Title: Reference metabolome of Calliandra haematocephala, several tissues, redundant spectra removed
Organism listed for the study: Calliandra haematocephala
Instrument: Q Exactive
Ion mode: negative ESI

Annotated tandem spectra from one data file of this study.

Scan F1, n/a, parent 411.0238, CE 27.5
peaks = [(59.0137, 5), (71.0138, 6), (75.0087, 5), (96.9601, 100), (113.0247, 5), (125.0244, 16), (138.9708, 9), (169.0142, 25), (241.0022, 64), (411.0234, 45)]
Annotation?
Composition C13H15O13S-; not identified further.
Fragment ions: 59.0137 C2H3O2- | 71.0138 C3H3O2- | 75.0087 C2H3O3- | 96.9601 HO4S- | 113.0247 C5H5O3- | 125.0244 C6H5O3- | 138.9708 C2H3O5S- | 169.0142 C7H5O5- | 241.0022 C6H9O8S- | 411.0234 precursor

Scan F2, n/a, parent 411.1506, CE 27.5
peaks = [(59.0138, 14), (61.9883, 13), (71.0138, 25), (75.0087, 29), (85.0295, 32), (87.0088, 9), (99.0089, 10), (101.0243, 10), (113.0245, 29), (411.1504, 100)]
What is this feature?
Composition C16H27O12-; not identified further.
Fragment ions: 59.0138 C2H3O2- | 71.0138 C3H3O2- | 75.0087 C2H3O3- | 85.0295 C4H5O2- | 87.0088 C3H3O3- | 99.0089 C4H3O3- | 101.0243 C4H5O3- | 113.0245 C5H5O3- | 411.1504 precursor

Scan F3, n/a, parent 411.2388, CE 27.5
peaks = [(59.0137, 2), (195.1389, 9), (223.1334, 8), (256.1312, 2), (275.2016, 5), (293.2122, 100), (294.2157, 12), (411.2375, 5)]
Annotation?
C22H35O7-; most likely C22H36O7 as [M-H]-. No structure assigned.
Fragment ions: 195.1389 C12H19O2- | 223.1334 C13H19O3- | 275.2016 C18H27O2- | 293.2122 C18H29O3- | 411.2375 precursor

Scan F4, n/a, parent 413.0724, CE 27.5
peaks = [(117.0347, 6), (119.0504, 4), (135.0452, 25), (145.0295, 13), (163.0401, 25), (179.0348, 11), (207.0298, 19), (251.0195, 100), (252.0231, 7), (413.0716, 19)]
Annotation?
C17H17O12-; most likely C17H18O12 as [M-H]-. No structure assigned.
Fragment ions: 117.0347 C8H5O- | 119.0504 C8H7O- | 135.0452 C8H7O2- | 145.0295 C9H5O2- | 163.0401 C9H7O3- | 179.0348 C9H7O4- | 207.0298 C10H7O5- | 251.0195 C11H7O7- | 413.0716 precursor

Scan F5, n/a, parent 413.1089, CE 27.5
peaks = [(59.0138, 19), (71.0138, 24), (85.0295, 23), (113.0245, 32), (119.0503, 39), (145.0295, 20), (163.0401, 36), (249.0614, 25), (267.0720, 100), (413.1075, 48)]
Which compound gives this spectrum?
Composition C18H21O11-; not identified further.
Fragment ions: 59.0138 C2H3O2- | 71.0138 C3H3O2- | 85.0295 C4H5O2- | 113.0245 C5H5O3- | 119.0503 C8H7O- | 145.0295 C9H5O2- | 163.0401 C9H7O3- | 249.0614 C9H13O8- | 267.0720 C9H15O9- | 413.1075 precursor

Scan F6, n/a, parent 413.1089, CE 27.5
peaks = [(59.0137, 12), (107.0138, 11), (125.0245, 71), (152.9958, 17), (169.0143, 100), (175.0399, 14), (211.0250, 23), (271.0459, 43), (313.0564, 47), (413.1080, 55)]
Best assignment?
C18H21O11-; most likely C18H22O11 as [M-H]-. No structure assigned.
Fragment ions: 59.0137 C2H3O2- | 125.0245 C6H5O3- | 169.0143 C7H5O5- | 175.0399 C10H7O3- | 211.0250 C9H7O6- | 271.0459 C11H11O8- | 313.0564 C13H13O9- | 413.1080 precursor

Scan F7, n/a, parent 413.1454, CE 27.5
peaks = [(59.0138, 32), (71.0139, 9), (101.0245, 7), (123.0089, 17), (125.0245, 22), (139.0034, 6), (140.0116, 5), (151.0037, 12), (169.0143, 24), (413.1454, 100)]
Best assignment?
C19H25O10-; most likely C19H26O10 as [M-H]-. No structure assigned.
Ranked candidates for C19H26O10 [M-H]-: CCC=CCCOC1OC(COC(=O)c2cc(O)c(O)c(O)c2)C(O)C(O)C1O (in silico) (0.14) | none of these (0.86)
Fragment ions: 59.0138 C2H3O2- | 71.0139 C3H3O2- | 101.0245 C4H5O3- | 125.0245 C6H5O3- | 140.0116 C6H4O4-• | 169.0143 C7H5O5- | 413.1454 precursor

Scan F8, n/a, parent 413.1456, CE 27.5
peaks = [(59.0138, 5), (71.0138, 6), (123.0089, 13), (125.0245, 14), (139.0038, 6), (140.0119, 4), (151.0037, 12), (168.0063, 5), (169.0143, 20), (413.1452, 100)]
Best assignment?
C19H25O10-; most likely C19H26O10 as [M-H]-. No structure assigned.
Ranked candidates for C19H26O10 [M-H]-: CCC=CCCOC1OC(COC(=O)c2cc(O)c(O)c(O)c2)C(O)C(O)C1O (in silico) (0.14) | none of these (0.86)
Fragment ions: 59.0138 C2H3O2- | 71.0138 C3H3O2- | 125.0245 C6H5O3- | 140.0119 C6H4O4-• | 168.0063 C7H4O5-• | 169.0143 C7H5O5- | 413.1452 precursor

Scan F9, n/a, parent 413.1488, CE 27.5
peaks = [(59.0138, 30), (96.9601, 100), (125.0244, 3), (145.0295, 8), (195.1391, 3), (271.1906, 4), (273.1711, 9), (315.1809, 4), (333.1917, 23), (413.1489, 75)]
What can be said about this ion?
Composition C16H29O10S-; not identified further.
Fragment ions: 59.0138 C2H3O2- | 96.9601 HO4S- | 145.0295 C9H5O2- | 273.1711 C14H25O5- | 315.1809 C16H27O6- (loss of H2O4S) | 333.1917 C16H29O7- (loss of SO3) | 413.1489 precursor

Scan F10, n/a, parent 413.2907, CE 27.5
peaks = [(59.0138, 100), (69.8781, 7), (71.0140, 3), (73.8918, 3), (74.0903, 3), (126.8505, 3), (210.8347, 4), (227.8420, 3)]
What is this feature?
C23H41O6-; most likely C23H42O6 as [M-H]-. No structure assigned.
Fragment ions: 59.0138 C2H3O2-

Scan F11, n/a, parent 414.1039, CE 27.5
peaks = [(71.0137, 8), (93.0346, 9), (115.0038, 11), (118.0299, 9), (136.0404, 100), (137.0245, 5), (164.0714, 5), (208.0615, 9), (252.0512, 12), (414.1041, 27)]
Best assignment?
C17H20NO11-; most likely C17H21NO11 as [M-H]-. No structure assigned. Class: Carboxylic acids and derivatives.
Ranked candidates for C17H21NO11 [M-H]-: O=C(O)CC(NC(=O)c1ccccc1OC1OC(CO)C(O)C(O)C1O)C(=O)O (in silico) (0.22) | none of these (0.78)
Fragment ions: 71.0137 C3H3O2- | 93.0346 C6H5O- | 115.0038 C4H3O4- | 118.0299 C7H4NO- | 136.0404 C7H6NO2- | 137.0245 C7H5O3- | 164.0714 C9H10NO2- | 208.0615 C10H10NO4- | 252.0512 C11H10NO6- | 414.1041 precursor

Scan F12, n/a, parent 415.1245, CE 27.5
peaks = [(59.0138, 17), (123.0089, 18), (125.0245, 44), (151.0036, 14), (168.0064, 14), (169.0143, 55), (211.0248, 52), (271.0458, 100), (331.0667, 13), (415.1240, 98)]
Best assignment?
C18H23O11-; most likely C18H24O11 as [M-H]-. No structure assigned.
Fragment ions: 59.0138 C2H3O2- | 125.0245 C6H5O3- | 168.0064 C7H4O5-• | 169.0143 C7H5O5- | 211.0248 C9H7O6- | 271.0458 C11H11O8- | 331.0667 C13H15O10- (loss of C5H8O) | 415.1240 precursor

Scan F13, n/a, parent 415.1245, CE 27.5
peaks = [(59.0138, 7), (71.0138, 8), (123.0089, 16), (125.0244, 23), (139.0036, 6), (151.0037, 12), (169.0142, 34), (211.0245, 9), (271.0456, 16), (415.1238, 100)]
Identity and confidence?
C18H23O11-; most likely C18H24O11 as [M-H]-. No structure assigned.
Fragment ions: 59.0138 C2H3O2- | 71.0138 C3H3O2- | 125.0244 C6H5O3- | 169.0142 C7H5O5- | 211.0245 C9H7O6- | 271.0456 C11H11O8- | 415.1238 precursor

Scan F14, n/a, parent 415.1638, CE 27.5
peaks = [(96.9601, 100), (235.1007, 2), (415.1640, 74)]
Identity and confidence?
C16H31O10S-; most likely C16H32O10S as [M-H]-. No structure assigned.
Fragment ions: 96.9601 HO4S- | 415.1640 precursor

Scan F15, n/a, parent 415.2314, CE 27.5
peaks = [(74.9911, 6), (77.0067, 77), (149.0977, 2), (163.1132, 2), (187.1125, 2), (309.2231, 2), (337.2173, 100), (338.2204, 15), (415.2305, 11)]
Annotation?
Composition C25H35O3S-; not identified further.
Fragment ions: 74.9911 C2H3OS- | 77.0067 C2H5OS- | 337.2173 C23H29O2- (loss of C2H6OS) | 415.2305 precursor

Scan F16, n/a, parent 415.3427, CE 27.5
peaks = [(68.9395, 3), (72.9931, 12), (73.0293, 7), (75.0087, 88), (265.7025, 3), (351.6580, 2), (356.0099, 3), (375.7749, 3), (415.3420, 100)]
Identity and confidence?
C24H47O5-; most likely C24H48O5 as [M-H]-. No structure assigned. Class: Fatty Acyls.
Ranked candidates for C24H48O5 [M-H]-: CCCCCCCCCCCCCCCCCCCC(O)CC(O)C(O)C(=O)O (in silico) (0.09) | CCCCCCCCCCCCCCCCCCCCC(O)C(O)C(O)C(=O)O (in silico) (0.04) | O=C(O)C(O)C(O)CCCCCCCCCCCCCCCCCCCCCO (in silico) (0.04) | none of these (0.83)
Fragment ions: 72.9931 C2HO3- | 73.0293 C3H5O2- | 75.0087 C2H3O3- | 415.3420 precursor

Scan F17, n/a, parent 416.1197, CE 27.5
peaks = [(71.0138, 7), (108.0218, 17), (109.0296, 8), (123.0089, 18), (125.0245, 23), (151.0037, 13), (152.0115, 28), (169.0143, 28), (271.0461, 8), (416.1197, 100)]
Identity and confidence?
Best ion formula, uncertain: C17H22NO11-.
Fragment ions: 71.0138 C3H3O2- | 108.0218 C6H4O2-• | 109.0296 C6H5O2- | 125.0245 C6H5O3- | 152.0115 C7H4O4-• | 169.0143 C7H5O5- | 271.0461 C11H11O8- | 416.1197 precursor

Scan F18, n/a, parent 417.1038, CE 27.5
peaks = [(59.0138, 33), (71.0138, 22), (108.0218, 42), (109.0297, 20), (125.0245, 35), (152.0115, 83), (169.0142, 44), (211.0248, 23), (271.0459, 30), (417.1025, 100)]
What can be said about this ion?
C17H21O12-; most likely C17H22O12 as [M-H]-. No structure assigned.
Ranked candidates for C17H22O12 [M-H]-: CC(C)(OC1OC(COC(=O)c2cc(O)c(O)c(O)c2)C(O)C(O)C1O)C(=O)O (in silico) (0.07) | O=C(O)CCCOC1OC(COC(=O)c2cc(O)c(O)c(O)c2)C(O)C(O)C1O (in silico) (0.03) | none of these (0.90)
Fragment ions: 59.0138 C2H3O2- | 71.0138 C3H3O2- | 108.0218 C6H4O2-• | 109.0297 C6H5O2- | 125.0245 C6H5O3- | 152.0115 C7H4O4-• | 169.0142 C7H5O5- | 211.0248 C9H7O6- | 271.0459 C11H11O8- | 417.1025 precursor

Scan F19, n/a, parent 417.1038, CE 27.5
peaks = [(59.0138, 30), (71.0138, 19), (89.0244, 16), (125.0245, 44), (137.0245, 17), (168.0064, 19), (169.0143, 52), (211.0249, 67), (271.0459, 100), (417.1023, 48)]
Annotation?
C17H21O12-; most likely C17H22O12 as [M-H]-. No structure assigned.
Ranked candidates for C17H22O12 [M-H]-: CC(C)(OC1OC(COC(=O)c2cc(O)c(O)c(O)c2)C(O)C(O)C1O)C(=O)O (in silico) (0.18) | none of these (0.82)
Fragment ions: 59.0138 C2H3O2- | 71.0138 C3H3O2- | 89.0244 C3H5O3- | 125.0245 C6H5O3- | 137.0245 C7H5O3- | 168.0064 C7H4O5-• | 169.0143 C7H5O5- | 211.0249 C9H7O6- | 271.0459 C11H11O8- | 417.1023 precursor

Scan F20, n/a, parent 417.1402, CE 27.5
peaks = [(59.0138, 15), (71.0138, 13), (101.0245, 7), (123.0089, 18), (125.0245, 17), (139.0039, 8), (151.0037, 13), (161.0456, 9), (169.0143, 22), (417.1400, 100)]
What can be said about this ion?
C18H25O11-; most likely C18H26O11 as [M-H]-. No structure assigned. Class: Fatty Acyls.
Ranked candidates for C18H26O11 [M-H]-: CC(O)CC(C)OC1OC(COC(=O)c2cc(O)c(O)c(O)c2)C(O)C(O)C1O (in silico) (0.11) | none of these (0.89)
Fragment ions: 59.0138 C2H3O2- | 71.0138 C3H3O2- | 101.0245 C4H5O3- | 125.0245 C6H5O3- | 161.0456 C6H9O5- | 169.0143 C7H5O5- | 417.1400 precursor

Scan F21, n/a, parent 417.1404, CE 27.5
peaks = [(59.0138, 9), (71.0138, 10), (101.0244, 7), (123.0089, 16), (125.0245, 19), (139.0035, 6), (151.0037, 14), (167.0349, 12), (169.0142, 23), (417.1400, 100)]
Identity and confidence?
C18H25O11-; most likely C18H26O11 as [M-H]-. No structure assigned.
Ranked candidates for C18H26O11 [M-H]-: CC(O)CC(C)OC1OC(COC(=O)c2cc(O)c(O)c(O)c2)C(O)C(O)C1O (in silico) (0.11) | none of these (0.89)
Fragment ions: 59.0138 C2H3O2- | 71.0138 C3H3O2- | 101.0244 C4H5O3- | 125.0245 C6H5O3- | 167.0349 C8H7O4- | 169.0142 C7H5O5- | 417.1400 precursor

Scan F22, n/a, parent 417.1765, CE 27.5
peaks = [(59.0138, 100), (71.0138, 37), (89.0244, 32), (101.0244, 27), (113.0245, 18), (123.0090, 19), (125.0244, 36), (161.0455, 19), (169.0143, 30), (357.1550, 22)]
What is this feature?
Composition C19H29O10-; not identified further.
Fragment ions: 59.0138 C2H3O2- | 71.0138 C3H3O2- | 89.0244 C3H5O3- | 101.0244 C4H5O3- | 113.0245 C5H5O3- | 125.0244 C6H5O3- | 161.0455 C6H9O5- | 169.0143 C7H5O5- | 357.1550 C17H25O8- (loss of C2H4O2)

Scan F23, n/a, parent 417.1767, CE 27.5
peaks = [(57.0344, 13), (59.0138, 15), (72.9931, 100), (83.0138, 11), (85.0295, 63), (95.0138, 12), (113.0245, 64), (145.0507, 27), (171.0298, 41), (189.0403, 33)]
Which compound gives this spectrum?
C19H29O10-; most likely C19H30O10 as [M-H]-. No structure assigned.
Ranked candidates for C19H30O10 [M-H]-: CCCCCC(OC1OC(C(=O)O)C(OC)C(O)C1O)C1CC(OC)=CC(=O)O1 (in silico) (0.13) | none of these (0.87)
Fragment ions: 57.0344 C3H5O- | 59.0138 C2H3O2- | 72.9931 C2HO3- | 83.0138 C4H3O2- | 85.0295 C4H5O2- | 95.0138 C5H3O2- | 113.0245 C5H5O3- | 145.0507 C6H9O4- | 171.0298 C7H7O5- | 189.0403 C7H9O6-

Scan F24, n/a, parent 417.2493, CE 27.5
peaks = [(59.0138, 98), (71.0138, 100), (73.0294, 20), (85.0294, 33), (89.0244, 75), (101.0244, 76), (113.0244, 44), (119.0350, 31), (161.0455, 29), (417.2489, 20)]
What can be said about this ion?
Composition C21H37O8-; not identified further. Class: Prenol lipids.
Fragment ions: 59.0138 C2H3O2- | 71.0138 C3H3O2- | 73.0294 C3H5O2- | 85.0294 C4H5O2- | 89.0244 C3H5O3- | 101.0244 C4H5O3- | 113.0244 C5H5O3- | 119.0350 C4H7O4- | 161.0455 C6H9O5- | 417.2489 precursor

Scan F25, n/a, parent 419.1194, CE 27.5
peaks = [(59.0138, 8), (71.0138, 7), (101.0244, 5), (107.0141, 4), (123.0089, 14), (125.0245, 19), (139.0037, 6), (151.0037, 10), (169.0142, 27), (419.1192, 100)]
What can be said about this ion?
C17H23O12-; most likely C17H24O12 as [M-H]-. No structure assigned.
Fragment ions: 59.0138 C2H3O2- | 71.0138 C3H3O2- | 101.0244 C4H5O3- | 125.0245 C6H5O3- | 169.0142 C7H5O5- | 419.1192 precursor

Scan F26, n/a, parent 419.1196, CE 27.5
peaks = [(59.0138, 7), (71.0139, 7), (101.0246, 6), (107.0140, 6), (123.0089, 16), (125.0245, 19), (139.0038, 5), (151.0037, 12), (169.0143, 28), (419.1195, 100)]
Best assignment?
C17H23O12-; most likely C17H24O12 as [M-H]-. No structure assigned.
Fragment ions: 59.0138 C2H3O2- | 71.0139 C3H3O2- | 101.0246 C4H5O3- | 125.0245 C6H5O3- | 169.0143 C7H5O5- | 419.1195 precursor

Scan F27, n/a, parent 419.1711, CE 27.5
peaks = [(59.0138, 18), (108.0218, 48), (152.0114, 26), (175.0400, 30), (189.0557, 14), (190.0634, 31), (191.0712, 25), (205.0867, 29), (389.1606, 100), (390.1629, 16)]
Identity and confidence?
C22H27O8-; most likely C22H28O8 as [M-H]-. No structure assigned.
Ranked candidates for C22H28O8 [M-H]-: COc1cc(CC2COC(c3cc(OC)c(O)c(OC)c3)C2CO)cc(OC)c1O (0.43) | none of these (0.57)
Fragment ions: 59.0138 C2H3O2- | 108.0218 C6H4O2-• | 152.0114 C7H4O4-• | 175.0400 C10H7O3- | 189.0557 C11H9O3- | 190.0634 C11H10O3-• | 191.0712 C11H11O3- | 205.0867 C12H13O3- | 389.1606 C21H25O7- (loss of CH2O)

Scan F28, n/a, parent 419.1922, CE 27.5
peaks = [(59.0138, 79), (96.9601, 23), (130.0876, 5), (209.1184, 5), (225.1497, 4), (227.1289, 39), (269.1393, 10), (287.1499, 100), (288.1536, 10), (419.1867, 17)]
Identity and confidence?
C19H31O10-; most likely C19H32O10 as [M-H]-. No structure assigned.
Fragment ions: 59.0138 C2H3O2- | 209.1184 C12H17O3- | 227.1289 C12H19O4- | 269.1393 C14H21O5- | 287.1499 C14H23O6-

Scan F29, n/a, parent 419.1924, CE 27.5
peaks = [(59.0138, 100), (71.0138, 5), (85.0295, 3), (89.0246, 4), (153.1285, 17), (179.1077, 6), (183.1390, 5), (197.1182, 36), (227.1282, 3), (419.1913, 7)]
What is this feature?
Composition C19H31O10-; not identified further.
Fragment ions: 59.0138 C2H3O2- | 71.0138 C3H3O2- | 153.1285 C10H17O- | 179.1077 C11H15O2- | 183.1390 C11H19O2- | 197.1182 C11H17O3- | 419.1913 precursor

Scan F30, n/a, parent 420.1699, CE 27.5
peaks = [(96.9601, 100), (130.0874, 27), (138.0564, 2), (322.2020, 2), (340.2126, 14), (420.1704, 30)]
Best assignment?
C18H30NO8S-; most likely C18H31NO8S as [M-H]-. No structure assigned.
Fragment ions: 96.9601 HO4S- | 130.0874 C6H12NO2- | 340.2126 C18H30NO5- (loss of SO3) | 420.1704 precursor

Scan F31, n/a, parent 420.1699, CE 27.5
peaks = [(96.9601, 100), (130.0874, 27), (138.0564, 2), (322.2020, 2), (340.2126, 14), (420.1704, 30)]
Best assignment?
C18H30NO8S-; most likely C18H31NO8S as [M-H]-. No structure assigned.
Fragment ions: 96.9601 HO4S- | 130.0874 C6H12NO2- | 340.2126 C18H30NO5- (loss of SO3) | 420.1704 precursor

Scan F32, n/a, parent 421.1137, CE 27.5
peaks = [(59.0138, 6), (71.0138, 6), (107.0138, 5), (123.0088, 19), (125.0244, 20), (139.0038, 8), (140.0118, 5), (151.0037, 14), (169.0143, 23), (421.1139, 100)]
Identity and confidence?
C20H21O10-; most likely C20H22O10 as [M-H]-. No structure assigned.
Fragment ions: 59.0138 C2H3O2- | 71.0138 C3H3O2- | 125.0244 C6H5O3- | 140.0118 C6H4O4-• | 169.0143 C7H5O5- | 421.1139 precursor

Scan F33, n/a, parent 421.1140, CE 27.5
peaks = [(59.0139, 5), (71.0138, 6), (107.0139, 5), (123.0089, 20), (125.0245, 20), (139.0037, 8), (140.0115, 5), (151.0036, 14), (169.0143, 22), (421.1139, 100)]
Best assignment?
C20H21O10-; most likely C20H22O10 as [M-H]-. No structure assigned.
Fragment ions: 59.0139 C2H3O2- | 71.0138 C3H3O2- | 125.0245 C6H5O3- | 140.0115 C6H4O4-• | 169.0143 C7H5O5- | 421.1139 precursor

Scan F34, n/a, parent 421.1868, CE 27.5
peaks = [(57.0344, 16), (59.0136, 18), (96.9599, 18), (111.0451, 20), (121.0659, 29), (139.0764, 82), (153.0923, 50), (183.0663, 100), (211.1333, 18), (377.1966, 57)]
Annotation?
C22H29O8-; most likely C22H30O8 as [M-H]-. No structure assigned.
Fragment ions: 57.0344 C3H5O- | 59.0136 C2H3O2- | 111.0451 C6H7O2- | 121.0659 C8H9O- | 139.0764 C8H11O2- | 153.0923 C9H13O2- | 183.0663 C9H11O4- | 211.1333 C12H19O3- | 377.1966 C21H29O6- (loss of CO2)

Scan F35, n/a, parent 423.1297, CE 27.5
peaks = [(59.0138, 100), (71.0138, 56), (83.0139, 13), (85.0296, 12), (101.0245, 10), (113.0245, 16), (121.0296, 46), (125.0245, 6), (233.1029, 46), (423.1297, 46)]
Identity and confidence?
C20H23O10-; most likely C20H24O10 as [M-H]-. No structure assigned.
Fragment ions: 59.0138 C2H3O2- | 71.0138 C3H3O2- | 83.0139 C4H3O2- | 85.0296 C4H5O2- | 101.0245 C4H5O3- | 113.0245 C5H5O3- | 121.0296 C7H5O2- | 125.0245 C6H5O3- | 233.1029 C10H17O6- | 423.1297 precursor

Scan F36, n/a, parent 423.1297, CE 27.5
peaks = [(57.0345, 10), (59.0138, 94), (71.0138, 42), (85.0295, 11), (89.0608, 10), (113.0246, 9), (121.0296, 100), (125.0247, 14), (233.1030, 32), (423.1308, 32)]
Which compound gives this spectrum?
C20H23O10-; most likely C20H24O10 as [M-H]-. No structure assigned.
Fragment ions: 57.0345 C3H5O- | 59.0138 C2H3O2- | 71.0138 C3H3O2- | 85.0295 C4H5O2- | 89.0608 C4H9O2- | 113.0246 C5H5O3- | 121.0296 C7H5O2- | 125.0247 C6H5O3- | 233.1030 C10H17O6- | 423.1308 precursor

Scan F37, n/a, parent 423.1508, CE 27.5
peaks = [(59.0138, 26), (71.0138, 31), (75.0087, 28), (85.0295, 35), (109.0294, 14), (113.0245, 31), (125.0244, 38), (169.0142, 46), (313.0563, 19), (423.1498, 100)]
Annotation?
Composition C17H27O12-; not identified further.
Fragment ions: 59.0138 C2H3O2- | 71.0138 C3H3O2- | 75.0087 C2H3O3- | 85.0295 C4H5O2- | 109.0294 C6H5O2- | 113.0245 C5H5O3- | 125.0244 C6H5O3- | 169.0142 C7H5O5- | 423.1498 precursor

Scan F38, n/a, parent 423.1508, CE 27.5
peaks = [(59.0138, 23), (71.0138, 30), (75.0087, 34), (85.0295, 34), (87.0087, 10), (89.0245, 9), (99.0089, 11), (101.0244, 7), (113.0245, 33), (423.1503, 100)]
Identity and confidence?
Composition C17H27O12-; not identified further.
Fragment ions: 59.0138 C2H3O2- | 71.0138 C3H3O2- | 75.0087 C2H3O3- | 85.0295 C4H5O2- | 87.0087 C3H3O3- | 89.0245 C3H5O3- | 99.0089 C4H3O3- | 101.0244 C4H5O3- | 113.0245 C5H5O3- | 423.1503 precursor
